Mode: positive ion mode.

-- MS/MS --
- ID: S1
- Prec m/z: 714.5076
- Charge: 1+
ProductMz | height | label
81.0698 | 303 | 
95.0860 | 308 | 
97.1014 | 118 | 
111.1161 | 104 | 
137.1329 | 100 | 
184.0736 | 974 | C5H15NO4P+
237.2212 | 110 | 
263.2373 | 151 | 
311.2586 | 451 | C19H35O3+
337.2742 | 320 | 
375.7207 | 116 | 
573.4877 | 10000 | C37H65O4+
584.3836 | 100 | 
ID: Composition C39H73NO8P+; not identified further. It comes off at 7.5 min. Collision energy 22.5.

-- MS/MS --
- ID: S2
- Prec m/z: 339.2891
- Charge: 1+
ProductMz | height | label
57.0337 | 393 | C3H5O+
57.0701 | 369 | C4H9+
67.0544 | 378 | C5H7+
69.0700 | 760 | C5H9+
71.0856 | 202 | C5H11+
81.0699 | 568 | C6H9+
83.0856 | 845 | C6H11+
88.1119 | 372 | 
95.0855 | 856 | C7H11+
97.1012 | 1054 | C7H13+
109.1012 | 183 | C8H13+
111.1165 | 163 | C8H15+
121.1011 | 681 | C9H13+
135.1172 | 529 | C10H15+
163.1483 | 155 | C12H19+
247.2422 | 192 | C18H31+ (loss of C3H8O3)
265.2524 | 425 | C18H33O+ (loss of C3H6O2)
339.2892 | 10000 | C21H39O3+ precursor
ID: Composition C21H39O3+; not identified further. Class: Glycerolipids. May be an in-source fragment. It comes off at 7.5 min. Collision energy 22.5.

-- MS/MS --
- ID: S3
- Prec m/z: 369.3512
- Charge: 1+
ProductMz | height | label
81.0698 | 903 | C6H9+
95.0854 | 793 | C7H11+
109.1011 | 684 | C8H13+
123.1167 | 522 | C9H15+
135.1166 | 1249 | C10H15+
147.1168 | 1443 | C11H15+
149.1324 | 852 | C11H17+
161.1324 | 2112 | C12H17+
175.1480 | 822 | C13H19+
189.1636 | 525 | C14H21+
201.1639 | 403 | C15H21+
203.1792 | 496 | C15H23+
215.1793 | 545 | C16H23+
233.2263 | 535 | C17H29+
243.2106 | 619 | C18H27+
257.2263 | 463 | C19H29+
259.2421 | 490 | C19H31+
369.3513 | 10000 | C27H45+ precursor
ID: Composition C27H45+; not identified further. Class: Steroids and steroid derivatives. It comes off at 7.5 min. Collision energy 22.5.

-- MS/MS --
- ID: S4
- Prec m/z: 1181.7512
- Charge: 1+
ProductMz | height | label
236.2374 | 1615 | C16H30N+
252.2694 | 454 | C17H34N+
254.2476 | 229 | 
264.2684 | 10000 | C18H34N+
274.0923 | 2448 | C11H16NO7+
282.2794 | 1130 | C18H36NO+
284.2959 | 269 | 
292.1020 | 420 | C11H18NO8+
408.2505 | 223 | 
433.2708 | 223 | 
518.5264 | 388 | 
530.5286 | 2153 | 
532.5463 | 236 | 
548.5403 | 7505 | 
710.5930 | 2406 | C42H80NO7+
872.6375 | 1083 | C47H88N2O12+•
942.6370 | 221 | 
1101.1443 | 252 | 
ID: C59H109N2O21+; most likely C59H108N2O21 as [M+H]+. No structure assigned. It comes off at 7.5 min. Collision energy 22.5.
Possible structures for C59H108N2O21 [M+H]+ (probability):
- GM3 d18:1/18:0, CCCCCCCCCCCCCC=CC(O)C(COC1OC(CO)C(OC2OC(CO)C(O)C(OC3(C(=O)O)CC(O)C(NC(C)=O)C(C(O)C(O)CO)O3)C2O)C(O)C1O)NC(=O)CCCCCCCCCCCCCCCCC (49%)
- CCCCCCCCCCCCCC=CC(O)C(COC1OC(CO)C(OC2OC(COC3(C(=O)O)CC(O)C(NC(C)=O)C(C(O)C(O)CO)O3)C(O)C(O)C2O)C(O)C1O)NC(=O)CCCCCCCCCCCCCCCCC (8%)
- CCCCCCCCCCCCCC=CC(O)C(COC1OC(CO)C(OC2OC(CO)C(O)C(OC3C(C(=O)O)OC(C(O)C(O)CO)C(NC(C)=O)C3O)C2O)C(O)C1O)NC(=O)CCCCCCCCCCCCCCCCC (4%)
- not listed (39%)

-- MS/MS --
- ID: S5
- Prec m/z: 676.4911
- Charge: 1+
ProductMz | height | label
89.1132 | 110 | 
95.0857 | 145 | 
109.1010 | 187 | 
184.0733 | 1163 | C5H15NO4P+
225.2219 | 127 | 
285.2413 | 140 | 
325.2715 | 130 | 
331.0903 | 125 | 
535.4718 | 10000 | C34H63O4+
609.9847 | 125 | 
ID: Composition C36H71NO8P+; not identified further. It comes off at 7.5 min. Collision energy 22.5.

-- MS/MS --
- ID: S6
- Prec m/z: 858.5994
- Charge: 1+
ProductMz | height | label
86.0964 | 224 | 
184.0733 | 10000 | C5H15NO4P+
207.9985 | 110 | 
858.6041 | 498 | C50H85NO8P+ precursor
ID: C50H85NO8P+; most likely C50H84NO8P as [M+H]+. No structure assigned. Class: Glycerophospholipids. It comes off at 7.5 min. Collision energy 22.5.

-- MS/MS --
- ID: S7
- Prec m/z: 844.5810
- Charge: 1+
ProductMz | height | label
96.8961 | 284 | 
155.1684 | 266 | 
184.0733 | 10000 | C5H15NO4P+
407.2842 | 289 | 
513.8669 | 290 | 
724.7412 | 350 | 
831.8956 | 349 | 
ID: The ion is best explained as C49H83NO8P+. It comes off at 7.5 min. Collision energy 22.5.

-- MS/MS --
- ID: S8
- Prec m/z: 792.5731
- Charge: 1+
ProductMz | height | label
184.0733 | 204 | 
313.2729 | 182 | 
339.2892 | 10000 | C21H39O3+
365.3042 | 254 | 
603.5345 | 243 | 
ID: Ion formula probably C42H83NO10P+. It comes off at 7.5 min. Collision energy 22.5.

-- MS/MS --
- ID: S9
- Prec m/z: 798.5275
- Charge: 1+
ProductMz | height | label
91.0542 | 206 | 
93.0699 | 193 | 
95.0859 | 371 | 
184.0740 | 317 | 
203.1800 | 367 | 
215.1784 | 231 | 
269.2264 | 310 | 
324.9977 | 237 | 
327.2885 | 3892 | C20H39O3+
459.2476 | 1293 | 
460.2581 | 604 | 
466.3706 | 244 | 
516.7606 | 193 | 
536.7098 | 194 | 
610.0864 | 209 | 
613.5186 | 10000 | C40H69O4+
682.6352 | 229 | 
739.7060 | 221 | 
ID: PS 37:4, C43H76NO10P, [M+H]+; phosphatidylserine by its class-specific fragments. It comes off at 7.6 min. Collision energy 22.5.

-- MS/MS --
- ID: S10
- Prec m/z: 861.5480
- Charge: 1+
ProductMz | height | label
83.0857 | 355 | 
84.0908 | 232 | 
93.0701 | 402 | C7H9+
95.0855 | 394 | 
97.1016 | 293 | 
109.1015 | 444 | C8H13+
131.0845 | 342 | 
184.0730 | 2438 | C9H12O4+•
185.0763 | 311 | 
205.1956 | 401 | C15H25+
222.0017 | 301 | 
239.2368 | 423 | C16H31O+
313.2732 | 5947 | C19H37O3+
342.7737 | 282 | 
370.9545 | 293 | 
391.7876 | 337 | 
601.5187 | 10000 | C39H69O4+
796.1970 | 337 | 
ID: C45H82O13P+; most likely C45H81O13P as [M+H]+. No structure assigned. Class: Glycerophospholipids. It comes off at 7.6 min. Collision energy 22.5.

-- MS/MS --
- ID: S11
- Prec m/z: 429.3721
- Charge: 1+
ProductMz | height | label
71.0857 | 745 | C5H11+
85.1010 | 703 | C6H13+
163.1118 | 1334 | C11H15O+
165.0910 | 10000 | C10H13O2+
197.9357 | 673 | 
205.1233 | 1326 | C13H17O2+
219.1379 | 785 | C14H19O2+
347.9217 | 703 | 
429.3737 | 9551 | C29H49O2+ precursor
ID: Composition C29H49O2+; not identified further. It comes off at 7.6 min. Collision energy 22.5.
Possible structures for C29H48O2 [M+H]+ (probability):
- Cc1c(C)c2c(c(C)c1O)CCC(C)(C=CCC(C)CCCC(C)CCCC(C)C)O2 (26%)
- not listed (74%)

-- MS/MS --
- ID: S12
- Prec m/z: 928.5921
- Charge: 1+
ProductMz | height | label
71.0857 | 205 | 
81.0699 | 236 | 
85.1012 | 106 | 
91.0543 | 220 | 
93.0697 | 119 | 
95.0855 | 323 | 
97.1012 | 208 | 
131.0852 | 225 | 
267.2681 | 191 | 
341.3046 | 624 | C21H41O3+
651.5345 | 10000 | 
ID: Level 3: PI 40:6 | C49H83O13P | [M+NH4]+. It comes off at 7.6 min. Collision energy 22.5.

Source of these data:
Organism or sample type: Homo sapiens
Instrument: Thermo Q Exactive Orbitrap
Sample: material: HepG2 cells; method: Reversed phase; Acquity CSH C18 (100 x 2.1mm, 1.7um); strain: HepG2; time: 24 h; treatment: desaturase inhibitor
Dataset: Monophasic lipidomics extraction in cancer cell line
